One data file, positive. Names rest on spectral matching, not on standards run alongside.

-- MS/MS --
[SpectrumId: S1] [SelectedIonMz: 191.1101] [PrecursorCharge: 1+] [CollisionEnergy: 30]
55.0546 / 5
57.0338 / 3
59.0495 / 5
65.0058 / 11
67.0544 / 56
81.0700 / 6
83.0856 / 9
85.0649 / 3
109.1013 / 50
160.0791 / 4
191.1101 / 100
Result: The ion is C9H19O2S+. Confidence 0.99. Eluted at 1.2 min.
Peak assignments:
- 191.1101 C9H19O2S+ precursor
- 109.1013 C8H13+ loss of CH6O2S
- 85.0649 C5H9O+ loss of C4H10OS
- 83.0856 C6H11+ loss of C3H8O2S
- 81.0700 C6H9+ loss of C3H10O2S
- 67.0544 C5H7+ loss of C4H12O2S
- 65.0058 CH5OS+ loss of C8H14O
- 59.0495 C3H7O+ loss of C6H12OS
- 57.0338 C3H5O+ loss of C6H14OS
- 55.0546 C4H7+ loss of C5H12O2S

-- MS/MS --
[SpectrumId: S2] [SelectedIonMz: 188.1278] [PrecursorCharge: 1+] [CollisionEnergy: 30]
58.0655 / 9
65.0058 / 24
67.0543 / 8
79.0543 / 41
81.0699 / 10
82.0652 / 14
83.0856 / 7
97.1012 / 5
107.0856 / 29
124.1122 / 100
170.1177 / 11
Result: C9H18NO3+; most likely C9H17NO3 as [M+H]+. No structure assigned. Confidence 0.95. Eluted at 1.2 min.
Peak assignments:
- 170.1177 C9H16NO2+ loss of H2O
- 124.1122 C8H14N+ loss of CH2O2 + H2O
- 107.0856 C8H11+ loss of CH7NO3
- 97.1012 C7H13+ loss of C2H5NO3
- 83.0856 C6H11+ loss of C3H7NO3
- 82.0652 C5H8N+ loss of C4H10O3
- 81.0699 C6H9+ loss of C3H9NO3
- 79.0543 C6H7+ loss of C3H11NO3
- 67.0543 C5H7+ loss of C4H11NO3
- 58.0655 C3H8N+ loss of C6H10O3

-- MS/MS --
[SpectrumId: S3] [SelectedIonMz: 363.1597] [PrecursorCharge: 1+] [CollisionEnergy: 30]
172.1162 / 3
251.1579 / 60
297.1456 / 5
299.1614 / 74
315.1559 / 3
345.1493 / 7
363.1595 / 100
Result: No annotation. Eluted at 1.1 min.

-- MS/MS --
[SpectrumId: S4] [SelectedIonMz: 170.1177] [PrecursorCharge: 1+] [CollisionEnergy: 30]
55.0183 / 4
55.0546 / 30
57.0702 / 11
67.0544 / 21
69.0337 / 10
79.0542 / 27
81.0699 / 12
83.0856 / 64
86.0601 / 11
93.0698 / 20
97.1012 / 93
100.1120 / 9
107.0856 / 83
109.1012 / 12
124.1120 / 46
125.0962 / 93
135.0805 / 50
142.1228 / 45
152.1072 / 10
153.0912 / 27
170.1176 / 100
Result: The ion is C9H16NO2+. Confidence 1.00. Eluted at 1.1 min.
Peak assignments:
- 170.1176 C9H16NO2+ precursor
- 153.0912 C9H13O2+ loss of NH3
- 152.1072 C9H14NO+ loss of H2O
- 142.1228 C8H16NO+ loss of CO
- 135.0805 C9H11O+ loss of H2O + NH3
- 125.0962 C8H13O+ loss of CH3NO
- 124.1120 C8H14N+ loss of CH2O2
- 109.1012 C8H13+ loss of CH3NO2
- 107.0856 C8H11+ loss of CH5NO2
- 100.1120 C6H14N+ loss of C3H2O2
- 97.1012 C7H13+ loss of C2H3NO2
- 93.0698 C7H9+ loss of C2H7NO2
- 86.0601 C4H8NO+ loss of C5H8O
- 83.0856 C6H11+ loss of C3H5NO2
- 81.0699 C6H9+ loss of C3H7NO2
- 79.0542 C6H7+ loss of C3H9NO2
- 69.0337 C4H5O+ loss of C5H11NO
- 67.0544 C5H7+ loss of C4H9NO2
- 57.0702 C4H9+ loss of C5H7NO2
- 55.0546 C4H7+ loss of C5H9NO2
- 55.0183 C3H3O+ loss of C6H13NO

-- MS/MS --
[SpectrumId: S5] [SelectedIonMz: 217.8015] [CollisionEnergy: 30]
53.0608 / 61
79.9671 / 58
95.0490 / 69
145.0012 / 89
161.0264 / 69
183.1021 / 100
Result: No confident match or formula. Eluted at 1.1 min.

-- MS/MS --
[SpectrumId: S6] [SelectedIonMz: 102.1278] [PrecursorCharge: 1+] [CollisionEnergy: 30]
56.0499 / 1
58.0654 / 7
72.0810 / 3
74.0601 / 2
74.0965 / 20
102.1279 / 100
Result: C6H16N+; most likely C6H15N as [M+H]+. No structure assigned. Likely class: Organonitrogen compounds. Confidence 0.92. Eluted at 1.1 min.
Peak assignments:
- 102.1279 C6H16N+ precursor
- 74.0965 C4H12N+ loss of C2H4
- 72.0810 C4H10N+ loss of C2H6
- 58.0654 C3H8N+ loss of C3H8
Ranked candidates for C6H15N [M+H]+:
- Triethylamine, CCN(CC)CC (0.45)
- none of these (0.55)

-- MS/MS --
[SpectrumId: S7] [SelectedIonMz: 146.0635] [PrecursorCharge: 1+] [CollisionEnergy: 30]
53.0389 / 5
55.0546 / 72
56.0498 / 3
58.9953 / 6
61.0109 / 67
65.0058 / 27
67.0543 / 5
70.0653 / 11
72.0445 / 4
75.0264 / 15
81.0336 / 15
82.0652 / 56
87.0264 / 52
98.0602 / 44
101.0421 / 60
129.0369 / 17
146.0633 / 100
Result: The ion is C6H12NOS+. Likely class: Sulfoxides. Confidence 1.00. Eluted at 1.2 min.
Peak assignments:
- 146.0633 C6H12NOS+ precursor
- 129.0369 C6H9OS+ loss of NH3
- 101.0421 C5H9S+ loss of CH3NO
- 98.0602 C5H8NO+ loss of CH4S
- 87.0264 C4H7S+ loss of C2H5NO
- 82.0652 C5H8N+ loss of CH4OS
- 81.0336 C5H5O+ loss of CH7NS
- 75.0264 C3H7S+ loss of C3H5NO
- 72.0445 C3H6NO+ loss of C3H6S
- 70.0653 C4H8N+ loss of C2H4OS
- 67.0543 C5H7+ loss of CH5NOS
- 65.0058 CH5OS+ loss of C5H7N
- 61.0109 C2H5S+ loss of C4H7NO
- 58.9953 C2H3S+ loss of C4H9NO
- 56.0498 C3H6N+ loss of C3H6OS
- 55.0546 C4H7+ loss of C2H5NOS
- 53.0389 C4H5+ loss of C2H7NOS

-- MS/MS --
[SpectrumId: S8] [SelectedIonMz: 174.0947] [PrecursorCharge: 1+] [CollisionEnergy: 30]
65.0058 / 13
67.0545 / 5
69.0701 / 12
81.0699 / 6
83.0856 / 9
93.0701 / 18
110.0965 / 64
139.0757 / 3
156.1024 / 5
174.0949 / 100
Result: C8H16NOS+; most likely C8H15NOS as [M+H]+. No structure assigned. Confidence 0.99. Eluted at 1.2 min.
Peak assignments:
- 174.0949 C8H16NOS+ precursor
- 110.0965 C7H12N+ loss of CH4OS
- 93.0701 C7H9+ loss of CH7NOS
- 83.0856 C6H11+ loss of C2H5NOS
- 81.0699 C6H9+ loss of C2H7NOS
- 69.0701 C5H9+ loss of C3H7NOS
- 67.0545 C5H7+ loss of C3H9NOS
- 65.0058 CH5OS+ loss of C7H11N
Ranked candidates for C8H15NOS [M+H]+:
- Diptocarpilidine, C[S+]([O-])CCCCCCC#N (0.51)
- 7-methylthioheptanonitrile oxide, CSCCCCCCC#[N+][O-] (0.15)
- none of these (0.34)

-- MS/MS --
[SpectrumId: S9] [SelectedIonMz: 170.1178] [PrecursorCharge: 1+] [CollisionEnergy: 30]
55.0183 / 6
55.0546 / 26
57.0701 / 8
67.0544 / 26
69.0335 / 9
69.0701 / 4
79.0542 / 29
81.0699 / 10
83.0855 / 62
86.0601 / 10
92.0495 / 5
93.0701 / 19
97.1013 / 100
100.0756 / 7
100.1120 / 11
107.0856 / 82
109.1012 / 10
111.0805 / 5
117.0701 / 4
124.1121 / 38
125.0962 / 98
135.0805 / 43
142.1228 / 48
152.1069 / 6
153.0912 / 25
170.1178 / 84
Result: The ion is C9H16NO2+. Confidence 1.00. Eluted at 1.1 min.
Peak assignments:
- 170.1178 C9H16NO2+ precursor
- 153.0912 C9H13O2+ loss of NH3
- 152.1069 C9H14NO+ loss of H2O
- 142.1228 C8H16NO+ loss of CO
- 135.0805 C9H11O+ loss of H2O + NH3
- 125.0962 C8H13O+ loss of CH3NO
- 124.1121 C8H14N+ loss of CH2O2
- 117.0701 C9H9+ loss of 2 H2O + NH3
- 111.0805 C7H11O+ loss of C2H5NO
- 109.1012 C8H13+ loss of CH3NO2
- 107.0856 C8H11+ loss of CH5NO2
- 100.1120 C6H14N+ loss of C3H2O2
- 100.0756 C5H10NO+ loss of C4H6O
- 97.1013 C7H13+ loss of C2H3NO2
- 93.0701 C7H9+ loss of C2H7NO2
- 92.0495 C6H6N+ loss of C3H10O2
- 86.0601 C4H8NO+ loss of C5H8O
- 83.0855 C6H11+ loss of C3H5NO2
- 81.0699 C6H9+ loss of C3H7NO2
- 79.0542 C6H7+ loss of C3H9NO2
- 69.0701 C5H9+ loss of C4H7NO2
- 69.0335 C4H5O+ loss of C5H11NO
- 67.0544 C5H7+ loss of C4H9NO2
- 57.0701 C4H9+ loss of C5H7NO2
- 55.0546 C4H7+ loss of C5H9NO2
- 55.0183 C3H3O+ loss of C6H13NO

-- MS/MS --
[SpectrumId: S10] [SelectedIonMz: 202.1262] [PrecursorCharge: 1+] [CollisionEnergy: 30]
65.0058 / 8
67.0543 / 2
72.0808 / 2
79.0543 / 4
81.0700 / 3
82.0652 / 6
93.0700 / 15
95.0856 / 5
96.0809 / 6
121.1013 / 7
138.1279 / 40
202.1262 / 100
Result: [M+H]+ of 9-methanesulfinylnonanenitrile (C10H19NOS); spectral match. CS(=O)CCCCCCCCC#N. Class: Sulfoxides. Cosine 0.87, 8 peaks. Eluted at 1.1 min.
Peak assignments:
- 202.1262 C10H20NOS+ precursor
- 138.1279 C9H16N+ (*CCCCCCCCC#N)
- 121.1013 C9H13+ loss of CH7NOS
- 96.0809 C6H10N+ (*CCCCCC#N)
- 95.0856 C7H11+ loss of C3H9NOS
- 93.0700 C7H9+ loss of C3H11NOS
- 82.0652 C5H8N+ (*CCCCC#N)
- 81.0700 C6H9+ loss of C4H11NOS
- 79.0543 C6H7+ loss of C4H13NOS

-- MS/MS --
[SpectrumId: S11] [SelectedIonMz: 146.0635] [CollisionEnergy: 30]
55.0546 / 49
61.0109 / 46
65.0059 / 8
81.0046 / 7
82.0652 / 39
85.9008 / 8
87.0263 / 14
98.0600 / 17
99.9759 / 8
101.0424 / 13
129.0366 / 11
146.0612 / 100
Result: No annotation. Eluted at 1.1 min.

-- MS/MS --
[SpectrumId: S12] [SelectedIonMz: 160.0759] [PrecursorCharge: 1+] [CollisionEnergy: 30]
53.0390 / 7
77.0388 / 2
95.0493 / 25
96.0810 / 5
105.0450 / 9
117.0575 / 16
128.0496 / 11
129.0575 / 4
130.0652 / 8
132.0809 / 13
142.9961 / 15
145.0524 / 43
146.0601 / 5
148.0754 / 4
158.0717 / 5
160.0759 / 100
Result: The ion is C10H10NO+. May be an in-source fragment. Confidence 0.99. Eluted at 1.1 min.
Peak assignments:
- 146.0601 C9H8NO+ loss of CH2
- 145.0524 C9H7NO+•
- 132.0809 C9H10N+ loss of CO
- 130.0652 C9H8N+ loss of CH2O
- 128.0496 C9H6N+ loss of CH4O
- 117.0575 C8H7N+•
- 95.0493 C6H7O+ loss of C4H3N
- 77.0388 C6H5+ loss of C4H5NO
- 53.0390 C4H5+ loss of C6H5NO

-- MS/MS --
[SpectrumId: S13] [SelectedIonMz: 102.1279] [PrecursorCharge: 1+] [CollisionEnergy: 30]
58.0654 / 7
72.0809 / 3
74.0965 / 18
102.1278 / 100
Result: C6H16N+; most likely C6H15N as [M+H]+. No structure assigned. Likely class: Organonitrogen compounds. Confidence 0.92. Eluted at 1.2 min.
Peak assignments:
- 102.1278 C6H16N+ precursor
- 74.0965 C4H12N+ loss of C2H4
- 72.0809 C4H10N+ loss of C2H6
- 58.0654 C3H8N+ loss of C3H8
Ranked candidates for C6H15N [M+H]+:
- Triethylamine, CCN(CC)CC (0.45)
- none of these (0.55)

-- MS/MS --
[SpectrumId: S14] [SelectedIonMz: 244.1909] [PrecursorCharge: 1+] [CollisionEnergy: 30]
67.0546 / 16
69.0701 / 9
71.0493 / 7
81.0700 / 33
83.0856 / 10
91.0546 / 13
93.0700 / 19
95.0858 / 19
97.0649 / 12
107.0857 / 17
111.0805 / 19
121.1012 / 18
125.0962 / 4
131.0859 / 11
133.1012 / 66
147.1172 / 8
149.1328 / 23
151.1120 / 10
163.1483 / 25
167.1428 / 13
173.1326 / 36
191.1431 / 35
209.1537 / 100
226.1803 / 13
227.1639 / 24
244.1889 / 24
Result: C13H26NO3+; most likely C13H22O3 as [M+NH4]+. No structure assigned. Confidence 0.94. Eluted at 1.2 min.
Peak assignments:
- 244.1889 C13H26NO3+ precursor
- 227.1639 C13H23O3+ loss of NH3
- 226.1803 C13H24NO2+ loss of H2O
- 209.1537 C13H21O2+ loss of H2O + NH3
- 191.1431 C13H19O+ loss of 2 H2O + NH3
- 173.1326 C13H17+ loss of H9NO3
- 167.1428 C11H19O+ loss of C2H7NO2
- 163.1483 C12H19+ loss of CH7NO3
- 151.1120 C10H15O+ loss of C3H11NO2
- 149.1328 C11H17+ loss of C2H9NO3
- 147.1172 C11H15+ loss of C2H11NO3
- 133.1012 C10H13+ loss of C3H13NO3
- 131.0859 C10H11+ loss of C3H15NO3
- 125.0962 C8H13O+ loss of C5H13NO2
- 121.1012 C9H13+ loss of C4H13NO3
- 111.0805 C7H11O+ loss of C6H15NO2
- 107.0857 C8H11+ loss of C5H15NO3
- 97.0649 C6H9O+ loss of C7H17NO2
- 95.0858 C7H11+ loss of C6H15NO3
- 93.0700 C7H9+ loss of C6H17NO3
- 91.0546 C7H7+ loss of C6H19NO3
- 83.0856 C6H11+ loss of C7H15NO3
- 81.0700 C6H9+ loss of C7H17NO3
- 71.0493 C4H7O+ loss of C9H19NO2
- 69.0701 C5H9+ loss of C8H17NO3
- 67.0546 C5H7+ loss of C8H19NO3
Ranked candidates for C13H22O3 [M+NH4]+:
- tridecane-2,7,12-trione, CC(=O)CCCCC(=O)CCCCC(C)=O (0.28)
- none of these (0.72)

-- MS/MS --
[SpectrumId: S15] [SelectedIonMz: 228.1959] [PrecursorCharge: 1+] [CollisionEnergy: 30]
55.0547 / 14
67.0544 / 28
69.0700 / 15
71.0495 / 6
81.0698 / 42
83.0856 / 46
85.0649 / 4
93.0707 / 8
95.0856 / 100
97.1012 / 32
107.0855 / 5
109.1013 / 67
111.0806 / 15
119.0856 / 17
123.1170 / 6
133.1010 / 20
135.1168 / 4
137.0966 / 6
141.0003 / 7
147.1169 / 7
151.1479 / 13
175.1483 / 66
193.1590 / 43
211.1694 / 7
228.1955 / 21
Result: The ion is C13H26NO2+. Likely class: Fatty Acyls. Confidence 1.00. Eluted at 1.1 min.
Peak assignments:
- 228.1955 C13H26NO2+ precursor
- 211.1694 C13H23O2+ loss of NH3
- 193.1590 C13H21O+ loss of H2O + NH3
- 175.1483 C13H19+ loss of 2 H2O + NH3
- 151.1479 C11H19+ loss of C2H7NO2
- 147.1169 C11H15+ loss of C2H11NO2
- 135.1168 C10H15+ loss of C3H11NO2
- 133.1010 C10H13+ loss of C3H13NO2
- 123.1170 C9H15+ loss of C4H11NO2
- 119.0856 C9H11+ loss of C4H15NO2
- 111.0806 C7H11O+ loss of C6H15NO
- 109.1013 C8H13+ loss of C5H13NO2
- 107.0855 C8H11+ loss of C5H15NO2
- 97.1012 C7H13+ loss of C6H13NO2
- 95.0856 C7H11+ loss of C6H15NO2
- 93.0707 C7H9+ loss of C6H17NO2
- 85.0649 C5H9O+ loss of C8H17NO
- 83.0856 C6H11+ loss of C7H15NO2
- 81.0698 C6H9+ loss of C7H17NO2
- 71.0495 C4H7O+ loss of C9H19NO
- 69.0700 C5H9+ loss of C8H17NO2
- 67.0544 C5H7+ loss of C8H19NO2
- 55.0547 C4H7+ loss of C9H19NO2

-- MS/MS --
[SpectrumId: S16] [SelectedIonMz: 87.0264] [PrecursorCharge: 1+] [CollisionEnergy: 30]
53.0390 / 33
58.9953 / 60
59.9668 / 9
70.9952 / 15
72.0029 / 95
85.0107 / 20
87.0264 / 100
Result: The ion is C4H7S+. May be an in-source fragment. Confidence 0.99. Eluted at 1.1 min.
Peak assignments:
- 87.0264 C4H7S+ precursor
- 70.9952 C3H3S+ loss of CH4
- 58.9953 C2H3S+ loss of C2H4
- 53.0390 C4H5+ loss of H2S

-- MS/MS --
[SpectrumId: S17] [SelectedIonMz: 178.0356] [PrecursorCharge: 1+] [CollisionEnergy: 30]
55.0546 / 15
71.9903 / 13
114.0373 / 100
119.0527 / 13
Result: [M+H]+, C6H11NOS2, CS(=O)CCCCN=C=S, sulforaphane [level 2]. (Organosulfur compounds / Sulfoxides). Eluted at 1.2 min.
Peak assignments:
- 119.0527 C5H11OS+ (*CCCCS(C)=O)
- 114.0373 C5H8NS+ (*CCCCN=C=S)
- 71.9903 C2H2NS+ loss of C4H10OS
- 55.0546 C4H7+ loss of C2H5NOS2

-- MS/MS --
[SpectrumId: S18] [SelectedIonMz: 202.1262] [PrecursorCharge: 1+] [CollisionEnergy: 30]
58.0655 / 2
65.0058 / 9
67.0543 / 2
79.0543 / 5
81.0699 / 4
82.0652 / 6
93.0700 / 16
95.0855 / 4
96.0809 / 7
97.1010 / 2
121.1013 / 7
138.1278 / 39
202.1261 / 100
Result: Formula C10H19NOS, ion [M+H]+. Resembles 9-methanesulfinylnonanenitrile (CS(=O)CCCCCCCCC#N) but not peak for peak; possibly an isomer. Belongs to Organosulfur compounds > Sulfoxides. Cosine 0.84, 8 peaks. Eluted at 1.2 min.
Peak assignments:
- 202.1261 C10H20NOS+ precursor
- 138.1278 C9H16N+ loss of CH4OS
- 121.1013 C9H13+ loss of CH7NOS
- 96.0809 C6H10N+ loss of C4H10OS
- 95.0855 C7H11+ loss of C3H9NOS
- 93.0700 C7H9+ loss of C3H11NOS
- 82.0652 C5H8N+ loss of C5H12OS
- 81.0699 C6H9+ loss of C4H11NOS
- 79.0543 C6H7+ loss of C4H13NOS

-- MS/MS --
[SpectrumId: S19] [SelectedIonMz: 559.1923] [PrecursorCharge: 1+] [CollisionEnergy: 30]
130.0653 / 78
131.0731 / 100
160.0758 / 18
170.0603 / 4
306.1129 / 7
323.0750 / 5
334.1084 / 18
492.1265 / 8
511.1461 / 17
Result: Not annotated. Eluted at 1.2 min.

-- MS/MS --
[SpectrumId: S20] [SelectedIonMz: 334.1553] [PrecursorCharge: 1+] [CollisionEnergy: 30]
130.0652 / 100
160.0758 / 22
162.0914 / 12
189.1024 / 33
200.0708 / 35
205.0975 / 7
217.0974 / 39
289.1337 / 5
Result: C20H20N3O2+; most likely C20H19N3O2 as [M+H]+. No structure assigned. Likely class: Indoles and derivatives. Confidence 1.00. Eluted at 1.2 min.
Peak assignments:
- 289.1337 C19H17N2O+ loss of CH3NO
- 217.0974 C12H13N2O2+ loss of C8H7N
- 205.0975 C11H13N2O2+ loss of C9H7N
- 200.0708 C12H10NO2+ loss of C8H10N2
- 189.1024 C11H13N2O+ loss of C9H7NO
- 162.0914 C10H12NO+ loss of C10H8N2O
- 160.0758 C10H10NO+ loss of C10H10N2O
- 130.0652 C9H8N+

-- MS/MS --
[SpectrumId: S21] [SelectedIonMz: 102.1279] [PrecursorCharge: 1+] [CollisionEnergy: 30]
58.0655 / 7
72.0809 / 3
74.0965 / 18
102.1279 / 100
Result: C6H16N+; most likely C6H15N as [M+H]+. No structure assigned. Likely class: Organonitrogen compounds. Confidence 0.92. Eluted at 1.1 min.
Peak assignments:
- 102.1279 C6H16N+ precursor
- 74.0965 C4H12N+ loss of C2H4
- 72.0809 C4H10N+ loss of C2H6
- 58.0655 C3H8N+ loss of C3H8
Ranked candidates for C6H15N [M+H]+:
- Triethylamine, CCN(CC)CC (0.45)
- none of these (0.55)

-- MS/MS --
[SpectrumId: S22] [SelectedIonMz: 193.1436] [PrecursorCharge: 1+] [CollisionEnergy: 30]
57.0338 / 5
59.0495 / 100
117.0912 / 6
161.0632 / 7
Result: C9H21O4+; most likely C9H20O4 as [M+H]+. No structure assigned. Likely class: Organooxygen compounds. Confidence 0.95. Eluted at 1.2 min.
Peak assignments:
- 117.0912 C6H13O2+ loss of C3H8O2
- 59.0495 C3H7O+ loss of C6H14O3
- 57.0338 C3H5O+ loss of C6H16O3
Ranked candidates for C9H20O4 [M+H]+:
- 2-[2-(2-hydroxypropoxy)propoxy]propan-1-ol, CC(O)COC(C)COC(C)CO (0.34)
- 3-[3-(3-hydroxypropoxy)propoxy]propan-1-ol, OCCCOCCCOCCCO (0.28)
- 1-[2-(2-hydroxypropoxy)propoxy]propan-2-ol, CC(O)COCC(C)OCC(C)O (0.05)
- none of these (0.33)

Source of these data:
Sample origin: Arabidopsis thaliana
MS platform: Thermo Q Exactive HF hybrid Orbitrap
Method: HILIC amide, positive mode
Material: plant tissue
Data set: Arabidopsis Nit1 knockout metabolomics
